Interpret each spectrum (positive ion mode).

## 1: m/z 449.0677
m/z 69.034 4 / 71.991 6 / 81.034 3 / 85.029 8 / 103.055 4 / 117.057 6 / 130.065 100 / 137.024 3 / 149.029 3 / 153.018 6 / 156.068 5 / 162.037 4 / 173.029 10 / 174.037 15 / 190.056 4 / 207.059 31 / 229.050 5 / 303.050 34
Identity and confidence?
C16H20N2O9S2, [M+H]+: Indolylmethyl glucosinolate or an isomer (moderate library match). O=S(=O)(O)ON=C(Cc1c[nH]c2ccccc12)SC1OC(CO)C(O)C(O)C1O. Belongs to Organic oxygen compounds / Organooxygen compounds. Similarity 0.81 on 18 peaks. Observed at 7.6 min.
Peak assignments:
  m/z 207.059 C10H11N2OS+
  m/z 174.037 C10H8NS+
  m/z 173.029 C3H9O8+
  m/z 162.037 C9H8NS+
  m/z 137.024 C7H5O3+
  m/z 130.065 C9H8N+
  m/z 85.029 C4H5O2+
  m/z 81.034 C5H5O+
  m/z 71.991 C2H2NS+
  m/z 69.034 C4H5O+

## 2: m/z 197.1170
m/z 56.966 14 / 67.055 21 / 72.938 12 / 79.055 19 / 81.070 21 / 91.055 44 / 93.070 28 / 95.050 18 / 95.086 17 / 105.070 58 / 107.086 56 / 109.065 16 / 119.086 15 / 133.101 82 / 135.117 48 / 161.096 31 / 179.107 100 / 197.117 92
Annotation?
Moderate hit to Loliolide, CC1(C)CC(O)CC2(C)OC(=O)C=C12; C11H16O3 as [M+H]+. The formula is firmer than the structure. Belongs to Organoheterocyclic compounds > Benzofurans. Observed at 7.7 min.
Peak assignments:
  m/z 197.117 C11H17O3+ precursor
  m/z 179.107 C11H15O2+ (loss of H2O)
  m/z 161.096 C11H13O+ (loss of 2 H2O)
  m/z 135.117 C10H15+ (loss of CH2O3)
  m/z 133.101 C10H13+ (loss of CH2O2 + H2O)
  m/z 119.086 C9H11+ (loss of C2H6O3)
  m/z 109.065 C7H9O+ (loss of C4H8O2)
  m/z 107.086 C8H11+ (loss of C3H6O3)
  m/z 105.070 C8H9+ (loss of C3H8O3)
  m/z 95.086 C7H11+ (loss of C4H6O3)
  m/z 95.050 C6H7O+ (loss of C5H10O2)
  m/z 93.070 C7H9+ (loss of C4H8O3)
  m/z 91.055 C7H7+ (loss of C4H10O3)
  m/z 81.070 C6H9+ (loss of C5H8O3)
  m/z 79.055 C6H7+ (loss of C5H10O3)

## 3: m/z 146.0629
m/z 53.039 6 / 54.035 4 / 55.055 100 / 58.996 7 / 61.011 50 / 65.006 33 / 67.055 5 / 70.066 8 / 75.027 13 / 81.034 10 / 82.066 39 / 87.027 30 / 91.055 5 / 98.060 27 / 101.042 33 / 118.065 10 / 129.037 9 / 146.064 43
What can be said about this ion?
Composition C6H12NOS+; not identified further. Class: Sulfoxides. Observed at 7.7 min.
Peak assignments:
  m/z 146.064 C6H12NOS+ precursor
  m/z 129.037 C6H9OS+ (loss of NH3)
  m/z 101.042 C5H9S+ (loss of CH3NO)
  m/z 98.060 C5H8NO+ (loss of CH4S)
  m/z 87.027 C4H7S+ (loss of C2H5NO)
  m/z 82.066 C5H8N+ (loss of CH4OS)
  m/z 81.034 C5H5O+ (loss of CH7NS)
  m/z 75.027 C3H7S+ (loss of C3H5NO)
  m/z 70.066 C4H8N+ (loss of C2H4OS)
  m/z 67.055 C5H7+ (loss of CH5NOS)
  m/z 65.006 CH5OS+ (loss of C5H7N)
  m/z 61.011 C2H5S+ (loss of C4H7NO)
  m/z 58.996 C2H3S+ (loss of C4H9NO)
  m/z 55.055 C4H7+ (loss of C2H5NOS)
  m/z 53.039 C4H5+ (loss of C2H7NOS)

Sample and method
Organism: Arabidopsis thaliana
Mass spectrometer: Q Exactive
Preparation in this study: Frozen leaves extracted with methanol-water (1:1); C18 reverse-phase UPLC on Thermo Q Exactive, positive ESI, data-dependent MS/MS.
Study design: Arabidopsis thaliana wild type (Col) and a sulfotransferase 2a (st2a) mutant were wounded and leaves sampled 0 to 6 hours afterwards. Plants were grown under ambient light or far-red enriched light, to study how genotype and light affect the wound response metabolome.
Material: leaves
Setting: ambient light
Genotype: sulfotransferase 2a mutant
Extract: methanol-water (1:1)
Method: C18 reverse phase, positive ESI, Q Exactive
Time: 1 h after wounding
Treatment: wounding
Project: Athaliana WT mutant 0-6h positive mode
Repository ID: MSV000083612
